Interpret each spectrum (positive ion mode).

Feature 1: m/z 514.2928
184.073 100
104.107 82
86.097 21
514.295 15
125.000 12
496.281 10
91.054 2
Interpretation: Lipid: LPC 18:5 (C26H44NO7P, [M+H]+). The chain is known only by its carbons and double bonds. Eluted at 9.4 min.
Peak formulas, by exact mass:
- 86.097 = C5H12N+
- 104.107 = C5H14NO+
- 125.000 = C2H6O4P+
- 184.073 = C5H15NO4P+
- 514.295 = precursor

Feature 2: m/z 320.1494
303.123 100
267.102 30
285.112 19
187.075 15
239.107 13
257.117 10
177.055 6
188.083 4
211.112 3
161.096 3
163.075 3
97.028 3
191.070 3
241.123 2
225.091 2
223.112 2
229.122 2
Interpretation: Likely formula C17H18O5 ([M+NH4]+, ion C17H22NO5+). Eluted at 9.4 min.
Possible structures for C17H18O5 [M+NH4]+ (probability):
- 14% Clavilactone I, COc1ccc(O)c2c1C1OC(=O)C3(CCC=C(C)C2)OC13
- 86% none of these
Peak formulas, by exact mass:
- 177.055 = C10H9O3+ loss of C7H13NO2
- 187.075 = C12H11O2+ loss of C5H11NO3
- 239.107 = C16H15O2+ loss of CH7NO3
- 257.117 = C16H17O3+ loss of CH5NO2
- 267.102 = C17H15O3+ loss of 2 H2O + NH3
- 285.112 = C17H17O4+ loss of H2O + NH3
- 303.123 = C17H19O5+ loss of NH3

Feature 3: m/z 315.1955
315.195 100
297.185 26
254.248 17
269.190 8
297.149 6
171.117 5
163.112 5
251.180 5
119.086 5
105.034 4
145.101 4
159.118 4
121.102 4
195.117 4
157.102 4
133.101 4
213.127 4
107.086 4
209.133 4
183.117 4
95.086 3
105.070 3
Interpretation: The ion is C20H27O3+. Eluted at 9.5 min.
Peak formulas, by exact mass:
- 95.086 = C7H11+
- 105.034 = C7H5O+
- 105.070 = C8H9+
- 107.086 = C8H11+
- 119.086 = C9H11+ loss of C11H16O3
- 121.102 = C9H13+ loss of C11H14O3
- 133.101 = C10H13+ loss of C10H14O3
- 157.102 = C12H13+ loss of C8H14O3
- 159.118 = C12H15+ loss of C8H12O3
- 163.112 = C11H15O+ loss of C9H12O2
- 171.117 = C13H15+ loss of C7H12O3
- 183.117 = C14H15+ loss of C6H12O3
- 195.117 = C15H15+ loss of C5H12O3
- 209.133 = C16H17+ loss of C4H10O3
- 213.127 = C15H17O+ loss of C5H10O2
- 251.180 = C19H23+ loss of CH2O2 + H2O
- 269.190 = C19H25O+ loss of CH2O2
- 297.185 = C20H25O2+ loss of H2O
- 315.195 = precursor

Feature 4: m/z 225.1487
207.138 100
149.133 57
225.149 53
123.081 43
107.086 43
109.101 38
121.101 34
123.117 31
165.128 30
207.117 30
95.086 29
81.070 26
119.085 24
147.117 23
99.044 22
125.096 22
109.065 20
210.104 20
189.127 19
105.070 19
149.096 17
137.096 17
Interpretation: Likely formula C13H20O3 ([M+H]+, ion C13H21O3+). Eluted at 9.5 min.
Peak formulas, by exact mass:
- 81.070 = C6H9+ loss of C7H12O3
- 95.086 = C7H11+ loss of C6H10O3
- 99.044 = C5H7O2+ loss of C8H14O
- 105.070 = C8H9+ loss of C5H12O3
- 107.086 = C8H11+ loss of C5H10O3
- 109.065 = C7H9O+ loss of C6H12O2
- 109.101 = C8H13+ loss of C5H8O3
- 119.085 = C9H11+ loss of C4H10O3
- 121.101 = C9H13+ loss of C4H8O3
- 123.081 = C8H11O+ loss of C5H10O2
- 123.117 = C9H15+ loss of C4H6O3
- 125.096 = C8H13O+ loss of C5H8O2
- 137.096 = C9H13O+ loss of C4H8O2
- 147.117 = C11H15+ loss of C2H6O3
- 149.096 = C10H13O+ loss of C3H8O2
- 149.133 = C11H17+ loss of C2H4O3
- 165.128 = C11H17O+ loss of C2H4O2
- 189.127 = C13H17O+ loss of 2 H2O
- 207.138 = C13H19O2+ loss of H2O
- 225.149 = precursor

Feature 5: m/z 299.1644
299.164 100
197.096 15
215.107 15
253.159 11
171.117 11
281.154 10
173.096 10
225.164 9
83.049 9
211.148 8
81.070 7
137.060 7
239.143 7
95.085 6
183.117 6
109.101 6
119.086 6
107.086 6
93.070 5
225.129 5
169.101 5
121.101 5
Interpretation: The ion is C19H23O3+. Eluted at 9.5 min.
Peak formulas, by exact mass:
- 81.070 = C6H9+
- 83.049 = C5H7O+
- 93.070 = C7H9+
- 95.085 = C7H11+
- 107.086 = C8H11+ loss of C11H12O3
- 109.101 = C8H13+ loss of C11H10O3
- 119.086 = C9H11+ loss of C10H12O3
- 121.101 = C9H13+ loss of C10H10O3
- 137.060 = C8H9O2+ loss of C11H14O
- 169.101 = C13H13+ loss of C6H10O3
- 171.117 = C13H15+ loss of C6H8O3
- 173.096 = C12H13O+ loss of C7H10O2
- 183.117 = C14H15+ loss of C5H8O3
- 197.096 = C14H13O+ loss of C5H10O2
- 211.148 = C16H19+ loss of C3H4O3
- 215.107 = C14H15O2+ loss of C5H8O
- 225.164 = C17H21+ loss of C2H2O3
- 239.143 = C17H19O+ loss of C2H4O2
- 253.159 = C18H21O+ loss of CH2O2
- 281.154 = C19H21O2+ loss of H2O
- 299.164 = precursor

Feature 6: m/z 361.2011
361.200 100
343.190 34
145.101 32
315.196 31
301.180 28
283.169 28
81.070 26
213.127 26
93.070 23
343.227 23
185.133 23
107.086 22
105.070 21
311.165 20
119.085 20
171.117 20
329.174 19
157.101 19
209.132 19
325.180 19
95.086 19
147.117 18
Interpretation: The ion is C21H29O5+. Eluted at 9.5 min.
Peak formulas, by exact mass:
- 81.070 = C6H9+
- 93.070 = C7H9+
- 95.086 = C7H11+
- 105.070 = C8H9+
- 107.086 = C8H11+
- 119.085 = C9H11+
- 147.117 = C11H15+
- 157.101 = C12H13+
- 171.117 = C13H15+ loss of C8H14O5
- 185.133 = C14H17+ loss of C7H12O5
- 209.132 = C16H17+ loss of C5H12O5
- 213.127 = C15H17O+ loss of C6H12O4
- 283.169 = C19H23O2+ loss of C2H6O3
- 301.180 = C19H25O3+ loss of C2H4O2
- 311.165 = C20H23O3+ loss of CH6O2
- 315.196 = C20H27O3+ loss of CH2O2
- 325.180 = C21H25O3+ loss of 2 H2O
- 329.174 = C20H25O4+ loss of CH4O
- 343.190 = C21H27O4+ loss of H2O
- 361.200 = precursor

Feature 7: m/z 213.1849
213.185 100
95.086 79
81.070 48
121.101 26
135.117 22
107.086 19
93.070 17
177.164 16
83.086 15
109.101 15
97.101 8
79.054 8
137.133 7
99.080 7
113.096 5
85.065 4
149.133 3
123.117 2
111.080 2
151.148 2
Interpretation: Likely formula C13H24O2 ([M+H]+, ion C13H25O2+). Eluted at 9.5 min.
Peak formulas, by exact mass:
- 79.054 = C6H7+ loss of C7H18O2
- 81.070 = C6H9+ loss of C7H16O2
- 83.086 = C6H11+ loss of C7H14O2
- 85.065 = C5H9O+ loss of C8H16O
- 93.070 = C7H9+ loss of C6H16O2
- 95.086 = C7H11+ loss of C6H14O2
- 97.101 = C7H13+ loss of C6H12O2
- 99.080 = C6H11O+ loss of C7H14O
- 107.086 = C8H11+ loss of C5H14O2
- 109.101 = C8H13+ loss of C5H12O2
- 113.096 = C7H13O+ loss of C6H12O
- 135.117 = C10H15+ loss of C3H10O2
- 137.133 = C10H17+ loss of C3H8O2
- 177.164 = C13H21+ loss of 2 H2O
- 213.185 = precursor

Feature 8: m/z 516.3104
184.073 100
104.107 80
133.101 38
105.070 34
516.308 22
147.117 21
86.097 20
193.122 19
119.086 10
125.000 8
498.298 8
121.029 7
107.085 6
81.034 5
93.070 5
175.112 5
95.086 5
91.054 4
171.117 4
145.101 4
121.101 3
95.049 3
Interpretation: Level 3: LPC 18:4 | C26H46NO7P | [M+H]+. Eluted at 9.6 min.
Peak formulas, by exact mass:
- 81.034 = C5H5O+
- 86.097 = C5H12N+
- 91.054 = C7H7+
- 93.070 = C7H9+
- 95.086 = C7H11+
- 104.107 = C5H14NO+
- 105.070 = C8H9+
- 107.085 = C8H11+
- 119.086 = C9H11+
- 121.029 = C7H5O2+
- 125.000 = C2H6O4P+
- 133.101 = C10H13+
- 147.117 = C11H15+
- 171.117 = C13H15+
- 175.112 = C12H15O+
- 184.073 = C5H15NO4P+
- 193.122 = C12H17O2+
- 498.298 = C26H45NO6P+ loss of H2O
- 516.308 = precursor

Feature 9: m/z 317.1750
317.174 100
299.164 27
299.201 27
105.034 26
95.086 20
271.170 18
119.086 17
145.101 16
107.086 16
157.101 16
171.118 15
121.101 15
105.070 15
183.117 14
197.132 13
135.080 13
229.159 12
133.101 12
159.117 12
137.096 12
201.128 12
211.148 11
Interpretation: The ion is C19H25O4+. Eluted at 9.6 min.
Peak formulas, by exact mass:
- 95.086 = C7H11+
- 105.034 = C7H5O+
- 105.070 = C8H9+
- 107.086 = C8H11+
- 119.086 = C9H11+ loss of C10H14O4
- 121.101 = C9H13+ loss of C10H12O4
- 133.101 = C10H13+ loss of C9H12O4
- 135.080 = C9H11O+ loss of C10H14O3
- 137.096 = C9H13O+ loss of C10H12O3
- 157.101 = C12H13+ loss of C7H12O4
- 159.117 = C12H15+ loss of C7H10O4
- 171.118 = C13H15+ loss of C6H10O4
- 183.117 = C14H15+ loss of C5H10O4
- 197.132 = C15H17+ loss of C4H8O4
- 201.128 = C14H17O+ loss of C5H8O3
- 211.148 = C16H19+ loss of C3H6O4
- 229.159 = C16H21O+ loss of C3H4O3
- 271.170 = C18H23O2+ loss of CH2O2
- 299.164 = C19H23O3+ loss of H2O
- 317.174 = precursor

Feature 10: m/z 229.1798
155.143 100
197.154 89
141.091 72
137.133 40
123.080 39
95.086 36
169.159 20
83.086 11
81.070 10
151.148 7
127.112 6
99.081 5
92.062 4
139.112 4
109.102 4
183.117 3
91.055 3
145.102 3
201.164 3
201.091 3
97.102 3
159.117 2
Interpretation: Likely formula C13H24O3 ([M+H]+, ion C13H25O3+). Eluted at 9.6 min.
Peak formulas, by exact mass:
- 81.070 = C6H9+ loss of C7H16O3
- 83.086 = C6H11+ loss of C7H14O3
- 95.086 = C7H11+ loss of C6H14O3
- 99.081 = C6H11O+ loss of C7H14O2
- 123.080 = C8H11O+ loss of C5H14O2
- 127.112 = C8H15O+ loss of C5H10O2
- 137.133 = C10H17+ loss of C3H8O3
- 141.091 = C8H13O2+ loss of C5H12O
- 151.148 = C11H19+ loss of C2H6O3
- 155.143 = C10H19O+ loss of C3H6O2
- 169.159 = C11H21O+ loss of C2H4O2
- 197.154 = C12H21O2+ loss of CH4O

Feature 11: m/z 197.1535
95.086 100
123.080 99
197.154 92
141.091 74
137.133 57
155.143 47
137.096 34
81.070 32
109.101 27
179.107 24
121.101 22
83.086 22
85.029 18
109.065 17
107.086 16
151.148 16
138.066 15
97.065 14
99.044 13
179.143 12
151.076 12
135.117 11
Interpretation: The ion is C12H21O2+. Eluted at 9.6 min.
Peak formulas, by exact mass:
- 81.070 = C6H9+ loss of C6H12O2
- 83.086 = C6H11+ loss of C6H10O2
- 85.029 = C4H5O2+ loss of C8H16
- 95.086 = C7H11+ loss of C5H10O2
- 97.065 = C6H9O+ loss of C6H12O
- 99.044 = C5H7O2+ loss of C7H14
- 107.086 = C8H11+ loss of C4H10O2
- 109.065 = C7H9O+ loss of C5H12O
- 109.101 = C8H13+ loss of C4H8O2
- 121.101 = C9H13+ loss of C3H8O2
- 123.080 = C8H11O+ loss of C4H10O
- 135.117 = C10H15+ loss of C2H6O2
- 137.096 = C9H13O+ loss of C3H8O
- 137.133 = C10H17+ loss of C2H4O2
- 141.091 = C8H13O2+ loss of C4H8
- 151.148 = C11H19+ loss of CH2O2
- 155.143 = C10H19O+ loss of C2H2O
- 179.143 = C12H19O+ loss of H2O
- 197.154 = precursor

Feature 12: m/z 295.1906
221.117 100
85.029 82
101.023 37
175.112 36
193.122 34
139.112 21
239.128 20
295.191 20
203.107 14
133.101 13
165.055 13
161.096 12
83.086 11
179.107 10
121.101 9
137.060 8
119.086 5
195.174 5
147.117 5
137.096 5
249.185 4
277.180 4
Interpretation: Likely formula C17H26O4 ([M+H]+, ion C17H27O4+). Eluted at 9.6 min.
Peak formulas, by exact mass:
- 83.086 = C6H11+
- 85.029 = C4H5O2+
- 101.023 = C4H5O3+ loss of C13H22O
- 119.086 = C9H11+ loss of C8H16O4
- 121.101 = C9H13+ loss of C8H14O4
- 133.101 = C10H13+ loss of C7H14O4
- 137.060 = C8H9O2+ loss of C9H18O2
- 137.096 = C9H13O+ loss of C8H14O3
- 139.112 = C9H15O+ loss of C8H12O3
- 147.117 = C11H15+ loss of C6H12O4
- 161.096 = C11H13O+ loss of C6H14O3
- 165.055 = C9H9O3+ loss of C8H18O
- 175.112 = C12H15O+ loss of C5H12O3
- 179.107 = C11H15O2+ loss of C6H12O2
- 193.122 = C12H17O2+ loss of C5H10O2
- 195.174 = C13H23O+ loss of C4H4O3
- 221.117 = C13H17O3+ loss of C4H10O
- 239.128 = C13H19O4+ loss of C4H8
- 295.191 = precursor

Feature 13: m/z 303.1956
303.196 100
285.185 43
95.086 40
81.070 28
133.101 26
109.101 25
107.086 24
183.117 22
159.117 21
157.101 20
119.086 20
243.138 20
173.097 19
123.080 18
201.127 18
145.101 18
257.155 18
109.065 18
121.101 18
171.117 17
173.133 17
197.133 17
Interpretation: The ion is C19H27O3+. Eluted at 9.6 min.
Peak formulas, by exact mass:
- 81.070 = C6H9+
- 95.086 = C7H11+
- 107.086 = C8H11+ loss of C11H16O3
- 109.065 = C7H9O+ loss of C12H18O2
- 109.101 = C8H13+ loss of C11H14O3
- 119.086 = C9H11+ loss of C10H16O3
- 121.101 = C9H13+ loss of C10H14O3
- 123.080 = C8H11O+ loss of C11H16O2
- 133.101 = C10H13+ loss of C9H14O3
- 157.101 = C12H13+ loss of C7H14O3
- 159.117 = C12H15+ loss of C7H12O3
- 171.117 = C13H15+ loss of C6H12O3
- 173.097 = C12H13O+ loss of C7H14O2
- 173.133 = C13H17+ loss of C6H10O3
- 183.117 = C14H15+ loss of C5H12O3
- 197.133 = C15H17+ loss of C4H10O3
- 201.127 = C14H17O+ loss of C5H10O2
- 243.138 = C16H19O2+ loss of C3H8O
- 257.155 = C17H21O2+ loss of C2H6O
- 285.185 = C19H25O2+ loss of H2O
- 303.196 = precursor

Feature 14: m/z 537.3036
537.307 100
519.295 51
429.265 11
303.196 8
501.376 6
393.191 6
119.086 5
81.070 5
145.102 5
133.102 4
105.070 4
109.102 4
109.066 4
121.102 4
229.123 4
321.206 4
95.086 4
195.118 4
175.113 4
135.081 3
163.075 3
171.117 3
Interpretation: Likely formula C27H46O9 ([M+Na]+, ion C27H46NaO9+). Eluted at 9.7 min.
Peak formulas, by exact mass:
- 81.070 = C6H9+
- 95.086 = C7H11+
- 105.070 = C8H9+
- 109.066 = C7H9O+
- 109.102 = C8H13+
- 119.086 = C9H11+
- 121.102 = C9H13+
- 133.102 = C10H13+
- 135.081 = C9H11O+
- 163.075 = C10H11O2+
- 171.117 = C13H15+
- 175.113 = C12H15O+
- 195.118 = C15H15+
- 229.123 = C15H17O2+
- 303.196 = C19H27O3+
- 321.206 = C19H29O4+
- 429.265 = C26H37O5+ loss of CH9NaO4
- 519.295 = C27H44NaO8+ loss of H2O
- 537.307 = precursor

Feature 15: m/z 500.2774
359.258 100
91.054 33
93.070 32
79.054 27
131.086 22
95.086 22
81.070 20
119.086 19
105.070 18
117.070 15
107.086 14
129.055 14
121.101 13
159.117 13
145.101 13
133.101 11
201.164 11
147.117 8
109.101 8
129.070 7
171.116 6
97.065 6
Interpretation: LPE 20:5, C25H42NO7P, [M+H]+; lysophosphatidylethanolamine by its class-specific fragments. Eluted at 9.7 min.
Peak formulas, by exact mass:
- 79.054 = C6H7+
- 81.070 = C6H9+
- 91.054 = C7H7+
- 93.070 = C7H9+
- 95.086 = C7H11+
- 97.065 = C6H9O+
- 105.070 = C8H9+
- 107.086 = C8H11+
- 109.101 = C8H13+
- 117.070 = C9H9+
- 119.086 = C9H11+
- 121.101 = C9H13+
- 129.055 = C6H9O3+
- 129.070 = C10H9+
- 131.086 = C10H11+
- 133.101 = C10H13+
- 147.117 = C11H15+
- 159.117 = C12H15+
- 171.116 = C13H15+
- 201.164 = C15H21+
- 359.258 = C23H35O3+ loss of C2H8NO4P

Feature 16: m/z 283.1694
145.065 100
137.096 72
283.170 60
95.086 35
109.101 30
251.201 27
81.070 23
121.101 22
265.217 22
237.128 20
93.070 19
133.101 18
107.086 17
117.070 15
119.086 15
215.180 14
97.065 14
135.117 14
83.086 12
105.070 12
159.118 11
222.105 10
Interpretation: The ion is C19H23O2+. Eluted at 9.7 min.
Peak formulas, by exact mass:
- 81.070 = C6H9+
- 83.086 = C6H11+
- 93.070 = C7H9+ loss of C12H14O2
- 95.086 = C7H11+ loss of C12H12O2
- 97.065 = C6H9O+ loss of C13H14O
- 105.070 = C8H9+ loss of C11H14O2
- 107.086 = C8H11+ loss of C11H12O2
- 109.101 = C8H13+ loss of C11H10O2
- 117.070 = C9H9+ loss of C10H14O2
- 119.086 = C9H11+ loss of C10H12O2
- 121.101 = C9H13+ loss of C10H10O2
- 133.101 = C10H13+ loss of C9H10O2
- 135.117 = C10H15+ loss of C9H8O2
- 137.096 = C9H13O+ loss of C10H10O
- 145.065 = C10H9O+ loss of C9H14O
- 159.118 = C12H15+ loss of C7H8O2
- 222.105 = C16H14O+•
- 237.128 = C17H17O+ loss of C2H6O
- 283.170 = precursor

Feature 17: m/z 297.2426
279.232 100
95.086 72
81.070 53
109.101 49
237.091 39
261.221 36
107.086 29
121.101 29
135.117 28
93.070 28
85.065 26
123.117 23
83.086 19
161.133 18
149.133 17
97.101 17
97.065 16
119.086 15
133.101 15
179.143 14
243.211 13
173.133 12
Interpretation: The ion is C18H33O3+. Eluted at 9.7 min.
Peak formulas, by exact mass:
- 81.070 = C6H9+
- 83.086 = C6H11+
- 85.065 = C5H9O+
- 93.070 = C7H9+
- 95.086 = C7H11+
- 97.065 = C6H9O+
- 97.101 = C7H13+
- 107.086 = C8H11+ loss of C10H22O3
- 109.101 = C8H13+ loss of C10H20O3
- 119.086 = C9H11+ loss of C9H22O3
- 121.101 = C9H13+ loss of C9H20O3
- 123.117 = C9H15+ loss of C9H18O3
- 133.101 = C10H13+ loss of C8H20O3
- 135.117 = C10H15+ loss of C8H18O3
- 149.133 = C11H17+ loss of C7H16O3
- 161.133 = C12H17+ loss of C6H16O3
- 179.143 = C12H19O+ loss of C6H14O2
- 243.211 = C18H27+ loss of 3 H2O
- 261.221 = C18H29O+ loss of 2 H2O
- 279.232 = C18H31O2+ loss of H2O

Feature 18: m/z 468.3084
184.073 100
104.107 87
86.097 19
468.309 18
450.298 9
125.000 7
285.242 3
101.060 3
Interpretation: Lipid: LPC 14:0 (C22H46NO7P, [M+H]+). Eluted at 9.7 min.
Peak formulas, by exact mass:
- 86.097 = C5H12N+
- 104.107 = C5H14NO+
- 125.000 = C2H6O4P+
- 184.073 = C5H15NO4P+
- 450.298 = C22H45NO6P+ loss of H2O
- 468.309 = precursor

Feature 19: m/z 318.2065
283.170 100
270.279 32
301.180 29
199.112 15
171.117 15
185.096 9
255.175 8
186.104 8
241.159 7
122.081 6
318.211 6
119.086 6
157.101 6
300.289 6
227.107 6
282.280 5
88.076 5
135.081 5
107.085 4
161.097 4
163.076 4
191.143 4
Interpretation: Likely formula C19H24O3 ([M+NH4]+, ion C19H28NO3+). Eluted at 9.7 min.
Peak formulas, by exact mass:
- 107.085 = C8H11+
- 119.086 = C9H11+ loss of C10H17NO3
- 135.081 = C9H11O+ loss of C10H17NO2
- 157.101 = C12H13+ loss of C7H15NO3
- 161.097 = C11H13O+ loss of C8H15NO2
- 171.117 = C13H15+ loss of C6H13NO3
- 185.096 = C13H13O+ loss of C6H15NO2
- 199.112 = C14H15O+ loss of C5H13NO2
- 241.159 = C17H21O+ loss of C2H7NO2
- 255.175 = C18H23O+ loss of CH5NO2
- 283.170 = C19H23O2+ loss of H2O + NH3
- 301.180 = C19H25O3+ loss of NH3

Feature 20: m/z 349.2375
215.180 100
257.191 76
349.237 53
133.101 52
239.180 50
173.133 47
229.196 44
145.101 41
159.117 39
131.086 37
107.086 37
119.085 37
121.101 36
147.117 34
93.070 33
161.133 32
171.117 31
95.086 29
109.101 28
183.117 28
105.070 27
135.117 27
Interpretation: The ion is C21H33O4+. Eluted at 9.8 min.
Peak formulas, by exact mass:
- 93.070 = C7H9+
- 95.086 = C7H11+
- 105.070 = C8H9+
- 107.086 = C8H11+
- 109.101 = C8H13+
- 119.085 = C9H11+
- 121.101 = C9H13+
- 131.086 = C10H11+
- 133.101 = C10H13+
- 135.117 = C10H15+
- 147.117 = C11H15+
- 159.117 = C12H15+ loss of C9H18O4
- 161.133 = C12H17+ loss of C9H16O4
- 171.117 = C13H15+ loss of C8H18O4
- 173.133 = C13H17+ loss of C8H16O4
- 183.117 = C14H15+ loss of C7H18O4
- 215.180 = C16H23+ loss of C5H10O4
- 229.196 = C17H25+ loss of C4H8O4
- 239.180 = C18H23+ loss of C3H10O4
- 257.191 = C18H25O+ loss of C3H8O3
- 349.237 = precursor

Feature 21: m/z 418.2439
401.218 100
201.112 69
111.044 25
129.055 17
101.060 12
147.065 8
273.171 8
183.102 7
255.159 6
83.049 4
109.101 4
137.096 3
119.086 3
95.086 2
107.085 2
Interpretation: The ion is C20H36NO8+. Eluted at 9.8 min.
Peak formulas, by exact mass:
- 101.060 = C5H9O2+
- 111.044 = C6H7O2+
- 129.055 = C6H9O3+
- 147.065 = C6H11O4+
- 183.102 = C10H15O3+
- 201.112 = C10H17O4+
- 255.159 = C14H23O4+ loss of C6H13NO4
- 273.171 = C14H25O5+ loss of C6H11NO3
- 401.218 = C20H33O8+ loss of NH3

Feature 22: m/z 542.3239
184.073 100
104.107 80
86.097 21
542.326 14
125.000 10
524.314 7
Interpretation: Lipid: LPC 20:5 (C28H48NO7P, [M+H]+). Eluted at 9.8 min.
Peak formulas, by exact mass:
- 86.097 = C5H12N+
- 104.107 = C5H14NO+
- 125.000 = C2H6O4P+
- 184.073 = C5H15NO4P+
- 524.314 = C28H47NO6P+ loss of H2O
- 542.326 = precursor

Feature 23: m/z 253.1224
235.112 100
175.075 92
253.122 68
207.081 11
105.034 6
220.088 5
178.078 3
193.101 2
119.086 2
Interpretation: Likely formula C17H16O2 ([M+H]+, ion C17H17O2+). Eluted at 9.8 min.
Peak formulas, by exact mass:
- 105.034 = C7H5O+ loss of C10H12O
- 175.075 = C11H11O2+ loss of C6H6
- 207.081 = C15H11O+ loss of C2H6O
- 235.112 = C17H15O+ loss of H2O
- 253.122 = precursor

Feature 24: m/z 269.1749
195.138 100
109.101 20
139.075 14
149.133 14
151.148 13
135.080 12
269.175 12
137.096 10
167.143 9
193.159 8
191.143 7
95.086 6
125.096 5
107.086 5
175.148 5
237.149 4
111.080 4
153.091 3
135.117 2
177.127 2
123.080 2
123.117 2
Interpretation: The ion is C15H25O4+. Eluted at 9.8 min.
Peak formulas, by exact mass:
- 95.086 = C7H11+ loss of C8H14O4
- 107.086 = C8H11+ loss of C7H14O4
- 109.101 = C8H13+ loss of C7H12O4
- 125.096 = C8H13O+ loss of C7H12O3
- 135.080 = C9H11O+ loss of C6H14O3
- 137.096 = C9H13O+ loss of C6H12O3
- 139.075 = C8H11O2+ loss of C7H14O2
- 149.133 = C11H17+ loss of C4H8O4
- 151.148 = C11H19+ loss of C4H6O4
- 167.143 = C11H19O+ loss of C4H6O3
- 175.148 = C13H19+ loss of C2H6O4
- 191.143 = C13H19O+ loss of C2H6O3
- 193.159 = C13H21O+ loss of C2H4O3
- 195.138 = C12H19O2+ loss of C3H6O2
- 269.175 = precursor

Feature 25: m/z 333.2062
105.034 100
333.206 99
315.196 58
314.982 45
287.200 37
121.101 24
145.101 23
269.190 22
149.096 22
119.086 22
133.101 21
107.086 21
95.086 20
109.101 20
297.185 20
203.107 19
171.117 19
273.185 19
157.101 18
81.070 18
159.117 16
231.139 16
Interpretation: The ion is C20H29O4+. Eluted at 9.8 min.
Peak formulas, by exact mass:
- 81.070 = C6H9+
- 95.086 = C7H11+
- 105.034 = C7H5O+
- 107.086 = C8H11+
- 109.101 = C8H13+
- 119.086 = C9H11+
- 121.101 = C9H13+
- 133.101 = C10H13+
- 149.096 = C10H13O+ loss of C10H16O3
- 157.101 = C12H13+ loss of C8H16O4
- 159.117 = C12H15+ loss of C8H14O4
- 171.117 = C13H15+ loss of C7H14O4
- 203.107 = C13H15O2+ loss of C7H14O2
- 231.139 = C15H19O2+ loss of C5H10O2
- 269.190 = C19H25O+ loss of CH2O2 + H2O
- 273.185 = C18H25O2+ loss of C2H4O2
- 287.200 = C19H27O2+ loss of CH2O2
- 297.185 = C20H25O2+ loss of 2 H2O
- 315.196 = C20H27O3+ loss of H2O
- 333.206 = precursor

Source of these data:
Source given for the study: environmental samples
MS platform: Q Exactive
Preparation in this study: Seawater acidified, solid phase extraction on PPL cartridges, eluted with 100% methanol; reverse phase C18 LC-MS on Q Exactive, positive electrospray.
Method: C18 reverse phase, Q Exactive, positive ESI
Extract: solid phase extraction (PPL), methanol
Material: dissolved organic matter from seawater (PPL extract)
Data set: Lab ETNP 2017 and 2018
Tags: DOM, marine metabolomes
